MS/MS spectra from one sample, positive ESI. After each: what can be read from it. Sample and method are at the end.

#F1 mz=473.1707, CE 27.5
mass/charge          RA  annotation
   242.0812         100 C14H12NO3+
   473.1710          70 precursor
   120.0446          32   C7H6NO+
   296.1287          12 C18H18NO3+ (C9H7NO3 lost)
   132.0444          11   C8H6NO+
   284.0915          11 C16H14NO4+ (C11H11NO2 lost)
   437.1491          11 C27H21N2O4+ (2 H2O lost)
   342.1333          10 C19H20NO5+ (C8H5NO lost)
   200.0705           8 C12H10NO2+
   294.0762           8 C17H12NO4+ (C10H13NO2 lost)
Annotation: Ion C27H25N2O6+, likely [M+H]+ of C27H24N2O6; structure open. Confidence 0.72.

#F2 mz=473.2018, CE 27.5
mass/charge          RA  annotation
    85.0291         100   C4H5O2+
   207.1380          69 C13H19O2+
   127.0391          64   C6H7O3+
   109.0288          45   C6H5O2+
    81.0342          39    C5H5O+
   225.1485          35 C13H21O3+
   149.0960          33  C10H13O+
    87.0083          30   C3H3O3+
    97.0290          29   C5H5O2+
    69.0343          28    C4H5O+
Annotation: Ion formula C22H33O11+; adduct and structure open. Confidence 0.99.

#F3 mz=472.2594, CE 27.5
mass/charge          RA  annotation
   105.0339         100    C7H5O+
   247.1805          61 C15H23N2O+
   176.1070          30 C11H14NO+
   126.1279          22   C8H16N+
   350.2225          10 C22H28N3O+ (C7H6O2 lost)
    95.0496           8    C6H7O+
   472.2595           7 precursor
   134.0599           5   C8H8NO+
    72.0815           4   C4H10N+
   351.2041           4
Annotation: Ion C29H34N3O3+, likely [M+H]+ of C29H33N3O3; structure open. Confidence 0.92.
Candidates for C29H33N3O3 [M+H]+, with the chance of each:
- O=C(NCCCCN(CCCCNC(=O)c1ccccc1)C(=O)c1ccccc1)c1ccccc1 (in silico) (12%)
- other (88%)

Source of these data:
Source given for the study: Citrus trifoliata
MS platform: Q Exactive
Study: Reference metabolome of Citrus trifoliata, several tissues, redundant spectra removed
